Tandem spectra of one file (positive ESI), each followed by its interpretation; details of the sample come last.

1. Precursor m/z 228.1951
major (over 25%)	55.0543 [C4H7+ (loss of C9H19NO2)] 57.0711 67.0549 [C5H7+ (loss of C8H19NO2)] 69.0716 81.0692 [C6H9+ (loss of C7H17NO2)] 95.0848 [C7H11+ (loss of C6H15NO2)] 97.1001 [C7H13+ (loss of C6H13NO2)] 121.1015 [C9H13+ (loss of C4H13NO2)] 124.0804 142.0691
minor (up to 25%)	83.0865 142.1590 [C9H20N+ (loss of C4H6O2)] 210.1011
Which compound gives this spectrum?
Ion formula C13H26NO2+; adduct and structure open. Confidence 0.98. Observed at 53.4 min.

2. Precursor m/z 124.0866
major (over 25%)	42.0344 [C2H4N+ (loss of C4H6N2)] 83.0597 [C4H7N2+ (loss of C2H3N)] 124.0862 [C6H10N3+ (precursor)]
minor (up to 25%)	66.0335 [C4H4N+ (loss of C2H6N2)] 79.0542 107.0651
Best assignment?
Ion formula C6H10N3+; adduct and structure open. Confidence 1.00. Observed at 52.9 min.

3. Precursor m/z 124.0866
major (over 25%)	42.0344 [C2H4N+ (loss of C4H6N2)] 83.0605 [C4H7N2+ (loss of C2H3N)] 107.0607 [C6H7N2+ (loss of NH3)] 124.0864 [C6H10N3+ (precursor)]
minor (up to 25%)	66.0331 69.0435 80.0521 107.0711
Best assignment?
Ion formula C6H10N3+; adduct and structure open. Possibly formed in the source. Confidence 1.00. Observed at 55.0 min.

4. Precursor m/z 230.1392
major (over 25%)	124.0868 [C6H10N3+ (loss of C6H6N2)] 230.1383 [C12H16N5+ (precursor)]
minor (up to 25%)	43.0540 [C3H7+ (loss of C9H9N5)] 44.0489 [C2H6N+ (loss of C10H10N4)] 57.0705 [C4H9+ (loss of C8H7N5)] 107.0563 148.0864 [C8H10N3+ (loss of C4H6N2)] 172.0862 [C10H10N3+ (loss of C2H6N2)] 189.1144 213.1008
Annotation?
Ion formula C12H16N5+; adduct and structure open. Confidence 1.00. Observed at 52.1 min.

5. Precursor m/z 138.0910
major (over 25%)	121.0883 [C8H11N+•] 138.0909 [C8H12NO+ (precursor)]
minor (up to 25%)	43.0180 [C2H3O+ (loss of C6H9N)] 80.0481 91.0540 [C7H7+ (loss of CH5NO)] 94.0648 [C6H8N+ (loss of C2H4O)] 95.0718 108.0830 120.0807 [C8H10N+ (loss of H2O)] 122.0604 [C7H8NO+ (loss of CH4)] 122.0948 123.0667 [C7H9NO+•]
Identity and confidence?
C8H12NO+; most likely C8H11NO as [M+H]+. No structure assigned. Confidence 0.71. Observed at 52.0 min.
Chance of each structure: 25% 2,4,6-Trimethylpyridine 1-oxide, Cc1cc(C)[n+]([O-])c(C)c1 as [M+H]+; 13% 1-hydroxy-2,4,5-trimethylpyridin-1-ium, Cc1cc(C)[n+](O)cc1C as [M]+; 9% 1-hydroxy-2,3,6-trimethylpyridin-1-ium, Cc1ccc(C)[n+](O)c1C as [M]+; 7% 1-hydroxy-2,3,4-trimethylpyridin-1-ium, Cc1cc[n+](O)c(C)c1C as [M]+; 4% 2,3,5-trimethyl-1-oxidopyridin-1-ium, Cc1cc(C)c(C)[n+]([O-])c1 as [M+H]+; 42% none of these

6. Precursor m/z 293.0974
major (over 25%)	132.0651 [C5H10NO3+ (loss of C5H7NO5)] 160.0600 [C6H10NO4+ from *CCN(CC(=O)O)CC(=O)O]
minor (up to 25%)	43.0547 44.0505 56.0490 [C3H6N+] 60.0442 [C2H6NO+] 74.0603 [C3H8NO+] 86.0604 [C4H8NO+] 88.0395 [C3H6NO2+] 102.0555 [C4H8NO2+ (loss of C6H9NO6)] 114.0534 116.0697 161.1290
Best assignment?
[M+H]+, C10H16N2O8, O=C(O)CN(CCN(CC(=O)O)CC(=O)O)CC(=O)O, EDTA [level 2] Regioisomers cannot be ruled out by MS2. Class: Organic acids and derivatives / Carboxylic acids and derivatives. Observed at 53.1 min.

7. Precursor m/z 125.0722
major (over 25%)	42.0345 [C2H4N+ (loss of C4H5NO)] 84.0445 [C4H6NO+ (loss of C2H3N)]
minor (up to 25%)	43.0188 44.0208 56.0497 [C3H6N+ (loss of C3H3NO)] 69.0452 125.0692
Annotation?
Ion formula C6H9N2O+; adduct and structure open. Confidence 0.91. Observed at 53.1 min.

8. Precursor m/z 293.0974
major (over 25%)	132.0654 [C5H10NO3+ (loss of C5H7NO5)] 160.0605 [C6H10NO4+ from *CCN(CC(=O)O)CC(=O)O]
minor (up to 25%)	60.0436 [C2H6NO+] 71.0596 74.0644 86.0589 88.0399 [C3H6NO2+] 114.0556 [C5H8NO2+ (loss of C5H9NO6)] 147.1108 175.0525 180.0953 247.0879 275.1372 275.1804
What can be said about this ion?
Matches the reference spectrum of EDTA. Formula C10H16N2O8, ion [M+H]+, structure O=C(O)CN(CCN(CC(=O)O)CC(=O)O)CC(=O)O. Belongs to Organic acids and derivatives > Carboxylic acids and derivatives. Observed at 53.7 min.

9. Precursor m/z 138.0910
major (over 25%)	93.0687 [C7H9+ (loss of CH3NO)] 121.0890 [C8H11N+•] 138.0906 [C8H12NO+ (precursor)]
minor (up to 25%)	41.0402 42.0353 69.0682 79.0526 81.0581 93.0516 94.0643 [C6H8N+ (loss of C2H4O)] 95.0511 95.0720
What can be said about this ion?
Ion formula C8H12NO+; adduct and structure open. Confidence 1.00. Observed at 54.7 min.
Chance of each structure: 24% 2,4,6-Trimethylpyridine 1-oxide, Cc1cc(C)[n+]([O-])c(C)c1 as [M+H]+; 13% 1-hydroxy-2,4,5-trimethylpyridin-1-ium, Cc1cc(C)[n+](O)cc1C as [M]+; 9% 1-hydroxy-2,3,6-trimethylpyridin-1-ium, Cc1ccc(C)[n+](O)c1C as [M]+; 7% 1-hydroxy-2,3,4-trimethylpyridin-1-ium, Cc1cc[n+](O)c(C)c1C as [M]+; 4% 2,3,5-trimethyl-1-oxidopyridin-1-ium, Cc1cc(C)c(C)[n+]([O-])c1 as [M+H]+; 43% none of these

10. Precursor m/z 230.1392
major (over 25%)	124.0874 [C6H10N3+ (loss of C6H6N2)] 230.1389 [C12H16N5+ (precursor)]
minor (up to 25%)	42.0345 [C2H4N+ (loss of C10H12N4)] 43.0548 [C3H7+ (loss of C9H9N5)] 58.0658 [C3H8N+ (loss of C9H8N4)] 59.0612 [C2H7N2+ (loss of C10H9N3)] 66.0327 [C4H4N+ (loss of C8H12N4)] 67.9372 82.0655 [C5H8N+ (loss of C7H8N4)] 107.0616 109.0781 148.0858 [C8H10N3+ (loss of C4H6N2)] 189.1115 212.2386
What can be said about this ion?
Ion formula C12H16N5+; adduct and structure open. Class: Diazines. Confidence 0.94. Observed at 55.0 min.

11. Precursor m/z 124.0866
major (over 25%)	42.0344 [C2H4N+ (loss of C4H6N2)] 83.0600 [C4H7N2+ (loss of C2H3N)] 124.0874 [C6H10N3+ (precursor)]
minor (up to 25%)	66.0345 [C4H4N+ (loss of C2H6N2)] 67.0400 68.0458 79.0553 83.0945 106.0641 107.0716
Annotation?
Ion formula C6H10N3+; adduct and structure open. Confidence 1.00. Observed at 53.9 min.

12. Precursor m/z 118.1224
major (over 25%)	58.0655 [C3H8N+ (loss of C3H8O)] 59.0734
minor (up to 25%)	44.0505 45.0339 [C2H5O+ (loss of C4H11N)] 46.0664 72.0806 [C4H10N+ (loss of C2H6O)] 74.0968 100.1124 [C6H14N+ (loss of H2O)] 118.1214 [C6H16NO+ (precursor)]
What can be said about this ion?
Ion formula C6H16NO+; adduct and structure open. Class: Organonitrogen compounds. Confidence 1.00. Observed at 54.8 min.

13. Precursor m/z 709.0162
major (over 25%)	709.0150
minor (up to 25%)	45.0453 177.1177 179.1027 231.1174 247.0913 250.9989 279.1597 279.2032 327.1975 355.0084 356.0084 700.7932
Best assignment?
Not annotated. Observed at 53.3 min.

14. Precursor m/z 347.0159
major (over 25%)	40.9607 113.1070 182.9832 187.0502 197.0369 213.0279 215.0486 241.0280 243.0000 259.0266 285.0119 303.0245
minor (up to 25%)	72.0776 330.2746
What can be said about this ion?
Unassigned. Observed at 54.9 min.

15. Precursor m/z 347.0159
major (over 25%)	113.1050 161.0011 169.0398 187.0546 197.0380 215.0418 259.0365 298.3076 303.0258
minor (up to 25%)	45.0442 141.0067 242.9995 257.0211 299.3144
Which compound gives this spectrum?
Unknown. Observed at 54.9 min.

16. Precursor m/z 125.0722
major (over 25%)	42.0344 [C2H4N+ (loss of C4H5NO)] 69.0441 [C3H5N2+ (loss of C3H4O)] 84.0444 [C4H6NO+ (loss of C2H3N)]
minor (up to 25%)	42.0550 42.0644 43.0182 [C2H3O+ (loss of C4H6N2)] 43.0364 83.0578 108.0453
Annotation?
Ion formula C6H9N2O+; adduct and structure open. Confidence 0.91. Observed at 53.6 min.

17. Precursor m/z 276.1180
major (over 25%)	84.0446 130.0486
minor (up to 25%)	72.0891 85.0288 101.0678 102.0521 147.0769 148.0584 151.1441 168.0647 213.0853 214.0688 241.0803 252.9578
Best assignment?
No annotation. Observed at 53.6 min.

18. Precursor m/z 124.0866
major (over 25%)	42.0343 [C2H4N+ (loss of C4H6N2)] 83.0605 [C4H7N2+ (loss of C2H3N)] 124.0872 [C6H10N3+ (precursor)]
minor (up to 25%)	66.0345 [C4H4N+ (loss of C2H6N2)] 69.0444 [C3H5N2+ (loss of C3H5N)] 83.0938 106.0635 107.0585 107.0692
What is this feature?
Ion formula C6H10N3+; adduct and structure open. Confidence 1.00. Observed at 54.0 min.

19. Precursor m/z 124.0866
major (over 25%)	42.0338 [C2H4N+ (loss of C4H6N2)] 83.0603 [C4H7N2+ (loss of C2H3N)] 124.0864 [C6H10N3+ (precursor)]
minor (up to 25%)	66.0339 [C4H4N+ (loss of C2H6N2)] 67.0176 81.0722 88.0447 92.0584 96.0542 107.0589 107.0712 109.0653
What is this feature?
Ion formula C6H10N3+; adduct and structure open. Confidence 1.00. Observed at 52.4 min.

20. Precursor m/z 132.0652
major (over 25%)	42.0343 [C2H4N+ (loss of C3H6O3)] 45.0337 [C2H5O+ (loss of C3H5NO2)] 56.0504 [C3H6N+ (loss of C2H4O3)] 62.9290 74.0602 [C3H8NO+ (loss of C2H2O2)]
minor (up to 25%)	60.0447 [C2H6NO+ (loss of C3H4O2)] 60.0541 67.9347 72.9385 73.0280 [C3H5O2+ (loss of C2H5NO)] 86.0586 129.1529
Annotation?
Ion formula C5H10NO3+; adduct and structure open. Confidence 0.95. Observed at 53.3 min.

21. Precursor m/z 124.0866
major (over 25%)	42.0341 [C2H4N+ (loss of C4H6N2)] 83.0599 [C4H7N2+ (loss of C2H3N)] 124.0855 [C6H10N3+ (precursor)]
minor (up to 25%)	42.0587 66.0344 [C4H4N+ (loss of C2H6N2)] 67.0557 68.0149
Identity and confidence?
Ion formula C6H10N3+; adduct and structure open. Confidence 0.98. Observed at 54.5 min.

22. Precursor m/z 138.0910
major (over 25%)	121.0875 [C8H11N+•] 138.0903 [C8H12NO+ (precursor)]
minor (up to 25%)	41.0387 [C3H5+ (loss of C5H7NO)] 42.0348 69.0703 [C5H9+ (loss of C3H3NO)] 96.0807 [C6H10N+ (loss of C2H2O)] 96.1133 106.0643 [C7H8N+ (loss of CH4O)] 108.0797 [C7H10N+ (loss of CH2O)] 110.0949 120.0805 [C8H10N+ (loss of H2O)] 122.0581
What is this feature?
C8H12NO+; most likely C8H11NO as [M+H]+. No structure assigned. Confidence 0.94. Observed at 52.5 min.

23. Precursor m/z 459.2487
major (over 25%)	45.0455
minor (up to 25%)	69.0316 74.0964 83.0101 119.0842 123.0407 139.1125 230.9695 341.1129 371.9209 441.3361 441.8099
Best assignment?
No confident match or formula. Observed at 54.2 min.

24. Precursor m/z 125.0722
major (over 25%)	42.0345 [C2H4N+ (loss of C4H5NO)] 56.0503 [C3H6N+ (loss of C3H3NO)] 84.0449 [C4H6NO+ (loss of C2H3N)]
minor (up to 25%)	41.0379 43.0373 44.0130 [CH2NO+ (loss of C5H7N)] 53.0392 [C4H5+ (loss of C2H4N2O)] 56.0770 98.0960 107.1005 110.0832 125.0725
Which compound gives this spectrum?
Ion formula C6H9N2O+; adduct and structure open. Confidence 0.91. Observed at 54.1 min.

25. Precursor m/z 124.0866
major (over 25%)	42.0345 [C2H4N+ (loss of C4H6N2)] 83.0603 [C4H7N2+ (loss of C2H3N)] 107.0597 [C6H7N2+ (loss of NH3)] 124.0864 [C6H10N3+ (precursor)]
minor (up to 25%)	66.0355 68.0547 82.0659 [C5H8N+ (loss of CH2N2)] 83.0942 106.0645 107.1011
What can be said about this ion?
Ion formula C6H10N3+; adduct and structure open. Confidence 1.00. Observed at 52.4 min.

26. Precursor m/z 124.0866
major (over 25%)	42.0344 [C2H4N+ (loss of C4H6N2)] 83.0605 [C4H7N2+ (loss of C2H3N)] 124.0864 [C6H10N3+ (precursor)]
minor (up to 25%)	42.0559 43.0164 66.0340 [C4H4N+ (loss of C2H6N2)] 77.0356 79.8866 106.0653 107.0587
Best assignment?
Ion formula C6H10N3+; adduct and structure open. Confidence 1.00. Observed at 54.5 min.

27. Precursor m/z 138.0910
major (over 25%)	121.0880 [C8H11N+•] 138.0919 [C8H12NO+ (precursor)]
minor (up to 25%)	42.0344 [C2H4N+ (loss of C6H8O)] 43.0181 [C2H3O+ (loss of C6H9N)] 80.0456 91.0529 95.0713 106.0636 110.0949 123.0782
Best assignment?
Ion formula C8H12NO+; adduct and structure open. Confidence 0.99. Observed at 54.7 min.
Chance of each structure: 17% 2,4,6-Trimethylpyridine 1-oxide, Cc1cc(C)[n+]([O-])c(C)c1 as [M+H]+; 9% 1-hydroxy-3,4,5-trimethylpyridin-1-ium, Cc1c[n+](O)cc(C)c1C as [M]+; 9% 1-hydroxy-2,3,4-trimethylpyridin-1-ium, Cc1cc[n+](O)c(C)c1C as [M]+; 8% 1-hydroxy-2,3,6-trimethylpyridin-1-ium, Cc1ccc(C)[n+](O)c1C as [M]+; 4% 2,4,5-trimethyl-1-oxidopyridin-1-ium, Cc1cc(C)[n+]([O-])cc1C as [M+H]+; 53% none of these

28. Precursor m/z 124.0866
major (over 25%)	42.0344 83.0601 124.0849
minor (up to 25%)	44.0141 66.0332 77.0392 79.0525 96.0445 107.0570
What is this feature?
Unassigned. Observed at 53.4 min.

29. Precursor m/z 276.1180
major (over 25%)	84.0449 [C4H6NO+ (loss of C6H12N2O5)] 130.0501 [C5H8NO3+ (loss of C5H10N2O3)]
minor (up to 25%)	41.0390 56.0498 101.0697 147.0758 [C5H11N2O3+ (loss of C5H7NO3)] 167.0794 168.0655 [C8H10NO3+ (loss of C2H8N2O3)] 234.1449 241.0784 259.0899
Which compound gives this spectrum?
Level 2: gamma-Glutamylglutamine | C10H17N3O6 | [M+H]+ | C(CC(=O)NC(CCC(N)=O)C(=O)O)C(N)C(=O)O Could also be Glu-Gln (NC(=O)CCC(NC(=O)C(N)CCC(=O)O)C(=O)O). Belongs to Carboxylic acids and derivatives. Observed at 53.6 min.

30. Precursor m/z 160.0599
major (over 25%)	42.0346 [C2H4N+ (loss of C4H6O4)] 56.0501 [C3H6N+ (loss of C3H4O4)] 60.0445 [C2H6NO+ (loss of C4H4O3)] 74.0596 [C3H8NO+ (loss of C3H2O3)] 86.0603 [C4H8NO+ (loss of C2H2O3)] 114.0546 [C5H8NO2+ (loss of CH2O2)]
minor (up to 25%)	44.0508 45.0344 58.0300 86.0242 [C3H4NO2+ (loss of C3H6O2)] 88.0395 102.0537 129.0669 132.0674
Identity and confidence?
Ion formula C6H10NO4+; adduct and structure open. Class: Carboxylic acids and derivatives. Confidence 0.99. Observed at 53.2 min.

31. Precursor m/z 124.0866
major (over 25%)	42.0343 [C2H4N+ (loss of C4H6N2)] 83.0605 [C4H7N2+ (loss of C2H3N)] 124.0871 [C6H10N3+ (precursor)]
minor (up to 25%)	107.0608
What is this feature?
Ion formula C6H10N3+; adduct and structure open. Confidence 1.00. Observed at 52.9 min.

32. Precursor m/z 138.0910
major (over 25%)	121.0877 [C8H11N+•] 138.0902 [C8H12NO+ (precursor)]
minor (up to 25%)	43.0181 [C2H3O+ (loss of C6H9N)] 44.0151 80.0489 [C5H6N+ (loss of C3H6O)] 80.0622 95.0719 96.0811 [C6H10N+ (loss of C2H2O)] 120.0802 [C8H10N+ (loss of H2O)] 123.0659
Annotation?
Ion formula C8H12NO+; adduct and structure open. Confidence 0.99. Observed at 54.2 min.
Chance of each structure: 17% 2,4,6-Trimethylpyridine 1-oxide, Cc1cc(C)[n+]([O-])c(C)c1 as [M+H]+; 9% 1-hydroxy-3,4,5-trimethylpyridin-1-ium, Cc1c[n+](O)cc(C)c1C as [M]+; 9% 1-hydroxy-2,3,4-trimethylpyridin-1-ium, Cc1cc[n+](O)c(C)c1C as [M]+; 8% 1-hydroxy-2,3,6-trimethylpyridin-1-ium, Cc1ccc(C)[n+](O)c1C as [M]+; 4% 2,4,5-trimethyl-1-oxidopyridin-1-ium, Cc1cc(C)[n+]([O-])cc1C as [M+H]+; 53% none of these

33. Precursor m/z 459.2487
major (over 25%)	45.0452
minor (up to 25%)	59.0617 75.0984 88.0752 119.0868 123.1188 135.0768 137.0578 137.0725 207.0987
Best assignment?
Unknown. Observed at 53.1 min.

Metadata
Sample origin: Homo sapiens
MS platform: 6545 Q-TOF LC/MS
Study: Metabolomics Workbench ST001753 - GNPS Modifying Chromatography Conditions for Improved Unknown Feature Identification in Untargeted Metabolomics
